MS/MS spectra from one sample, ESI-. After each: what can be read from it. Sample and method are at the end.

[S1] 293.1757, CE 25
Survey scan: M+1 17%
193.160/86 [C13H21O- (loss of C4H4O3)] 220.146/159 [C14H20O2-•] 221.154/771 [C14H21O2- (loss of C3H4O2)] 236.105/1000 [C13H16O4-•] 236.133/41 249.187/52 [C16H25O2- (loss of CO2)]
293.177/478 [C17H25O4- precursor]
-> Composition C17H25O4-; not identified further. Observed at 5.2 min.

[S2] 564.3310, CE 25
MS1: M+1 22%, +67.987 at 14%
163.866/91 229.206/98 279.233/1000 [C18H31O2-] 339.325/163 490.843/111 504.307/493
-> Lipid: LPC 18:2 (C26H50NO7P, [M+HCOO]-). Double-bond position and branching are not determined. Observed at 5.2 min.

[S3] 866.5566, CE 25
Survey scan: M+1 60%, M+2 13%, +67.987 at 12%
255.234/430 [C16H31O2-] 259.168/80 281.227/81 [C21H29-] 343.226/446 [C15H36O6P-] 436.949/92 447.070/86
465.187/86 480.311/87 [C30H42NO4-] 806.533/1000 [C45H77NO9P- (loss of C2H4O2)]
-> [M+HCOO]- of PC 38:6;O, C46H80NO9P. Observed at 5.3 min.

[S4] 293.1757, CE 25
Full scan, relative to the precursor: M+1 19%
193.159/83 [C13H21O- (loss of C4H4O3)] 220.146/156 [C14H20O2-•] 221.154/738 [C14H21O2- (loss of C3H4O2)] 236.105/1000 [C13H16O4-•] 249.187/50 [C16H25O2- (loss of CO2)] 293.177/460 [C17H25O4- precursor]
-> Likely formula C17H26O4 ([M-H]-, ion C17H25O4-). Observed at 5.3 min.
Chance of each structure for C17H26O4 [M-H]-: CC(C)(C)C1=CC(O)(CCC(=O)O)C=C(C(C)(C)C)C1=O 37%; CCOC(=O)C1=CC(O)(C(C)(C)C)C(=O)C(C(C)(C)C)=C1 4%; (3,5-ditert-butyl-4-hydroxyphenyl) 3-hydroxypropanoate, CC(C)(C)c1cc(OC(=O)CCO)cc(C(C)(C)C)c1O 4%; something else 55%

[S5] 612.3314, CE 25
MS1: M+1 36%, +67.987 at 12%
135.054/422 277.122/455 301.227/1000 327.231/952 [C15H36O5P-] 552.312/746 603.049/509
-> Lipid: LPC 22:6 (C30H50NO7P, [M+HCOO]-). Observed at 5.3 min.

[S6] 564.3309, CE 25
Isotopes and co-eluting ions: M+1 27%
82.951/113 120.103/104 [C5H14NO2-] 279.232/1000 [C18H31O2-] 301.232/214 339.327/184 401.696/125
477.088/128 504.308/437 [C25H47NO7P- (loss of C2H4O2)] 515.668/130 541.858/124
-> lysophosphatidylcholine; LPC 18:2; C26H50NO7P; [M+HCOO]-. Observed at 5.4 min.

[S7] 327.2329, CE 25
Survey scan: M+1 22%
125.112/87 146.938/115 151.173/89 230.186/131 230.209/108 283.243/646 [C21H31- (loss of CO2)]
318.336/106 327.231/1000 [C22H31O2- precursor]
-> Composition C22H31O2-; not identified further. May be an in-source fragment. Observed at 5.4 min.

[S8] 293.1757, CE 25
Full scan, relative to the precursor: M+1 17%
193.159/107 [C13H21O- (loss of C4H4O3)] 220.147/168 [C14H20O2-•] 221.154/667 [C14H21O2- (loss of C3H4O2)] 236.105/1000 [C13H16O4-•] 249.185/69 [C16H25O2- (loss of CO2)] 293.176/555 [C17H25O4- precursor]
-> Composition C17H25O4-; not identified further. Observed at 5.4 min.

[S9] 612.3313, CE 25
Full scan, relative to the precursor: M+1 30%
124.026/277 [C2H6NO5-] 168.059/290 283.245/512 301.224/703 327.233/1000 [C22H31O2-] 480.295/401
540.482/255 552.311/810
-> LPC 22:6, C30H50NO7P, [M+HCOO]-; lysophosphatidylcholine by its class-specific fragments. Observed at 5.5 min.

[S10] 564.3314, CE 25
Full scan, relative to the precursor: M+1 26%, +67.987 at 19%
109.874/43 198.129/46 [C14H16N-] 201.072/42 224.068/84 279.233/295 [C18H31O2-] 301.206/85
301.242/82 309.771/46 339.326/1000 410.808/41 504.310/144 [C25H47NO7P- (loss of C2H4O2)] 535.511/42
-> Lipid: LPC 18:2 (C26H50NO7P, [M+HCOO]-). Observed at 5.5 min.

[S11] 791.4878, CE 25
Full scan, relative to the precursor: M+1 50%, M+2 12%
257.227/104 [C19H29-] 277.217/206 [C18H29O2-] 279.233/1000 [C18H31O2-] 301.217/603 [C20H29O2-] 303.232/194 [C20H31O2-] 791.489/560 [C44H72O10P- precursor]
-> Likely formula C44H73O10P ([M-H]-, ion C44H72O10P-). Likely class: Glycerophospholipids. Observed at 5.5 min.

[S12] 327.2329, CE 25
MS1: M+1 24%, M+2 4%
75.007/107 89.959/89 211.166/96 229.196/170 [C17H25- (loss of C5H6O2)] 229.887/123 281.248/104
283.242/732 [C21H31- (loss of CO2)] 327.231/1000 [C22H31O2- precursor]
-> Composition C22H31O2-; not identified further. May be an in-source fragment. Observed at 5.5 min.

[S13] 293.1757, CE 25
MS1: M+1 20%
193.159/100 [C13H21O- (loss of C4H4O3)] 220.147/157 [C14H20O2-•] 221.154/717 [C14H21O2- (loss of C3H4O2)] 236.105/1000 [C13H16O4-•] 249.187/54 293.177/421 [C17H25O4- precursor]
-> Composition C17H25O4-; not identified further. Observed at 5.6 min.

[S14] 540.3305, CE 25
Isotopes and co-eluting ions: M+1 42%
94.862/92 98.047/85 110.947/98 214.164/93 218.189/113 228.220/105
228.242/169 255.232/892 [C16H31O2-] 301.229/146 341.952/100 408.908/99 480.309/1000 [C23H47NO7P- (loss of C2H4O2)]
509.056/113
-> LPC 16:0, C24H50NO7P, [M+HCOO]-; lysophosphatidylcholine by its class-specific fragments. Observed at 5.6 min.

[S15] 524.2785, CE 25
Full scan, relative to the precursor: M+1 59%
96.933/261 152.996/313 [C3H6O5P-] 179.134/213 184.048/261 214.048/326 [C5H13NO6P-] 283.243/671 [C21H31-]
301.208/503 327.234/1000 437.264/306
-> Level 3: LPE 22:6 | C27H44NO7P | [M-H]-. Observed at 5.6 min.

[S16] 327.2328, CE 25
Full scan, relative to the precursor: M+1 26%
75.008/174 82.923/96 149.837/101 229.196/170 [C17H25- (loss of C5H6O2)] 269.212/128 281.251/118
283.243/639 [C21H31- (loss of CO2)] 327.231/1000 [C22H31O2- precursor]
-> Composition C22H31O2-; not identified further. Likely class: Fatty Acyls. May be an in-source fragment. Observed at 5.6 min.

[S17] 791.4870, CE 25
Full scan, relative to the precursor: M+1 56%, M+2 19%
115.920/69 138.060/60 158.975/70 257.228/116 [C19H29-] 277.217/472 [C18H29O2-] 279.233/1000 [C18H31O2-]
279.267/97 301.219/428 303.232/494 [C20H31O2-] 665.378/54 672.686/75 791.486/647 [C44H72O10P- precursor]
-> Likely formula C44H73O10P ([M-H]-, ion C44H72O10P-). Likely class: Glycerophospholipids. Observed at 5.6 min.

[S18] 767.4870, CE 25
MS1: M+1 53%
115.920/101 139.137/45 158.976/94 277.217/874 [C18H29O2-] 279.233/1000 [C18H31O2-] 284.714/52
301.201/57 [C16H29O5-] 301.236/93 303.232/60 [C20H31O2-] 304.237/50 340.140/48 397.720/56
472.182/45 767.487/467 [C42H72O10P- precursor]
-> Likely formula C42H73O10P ([M-H]-, ion C42H72O10P-). Likely class: Glycerophospholipids. Observed at 5.7 min.

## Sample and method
Species: Mus musculus
Mass spectrometer: Thermo Q Exactive Plus Orbitrap
Sample metadata: genotype: wild type; time: 3 h NAC; material: liver; method: negative mode, reversed phase C18; treatment: 24 h fasting then N-acetylcysteine; chromatography: Reversed phase; ACQUITY UPLC CSH C18 (100 x 2.1mm,1.7um)
Data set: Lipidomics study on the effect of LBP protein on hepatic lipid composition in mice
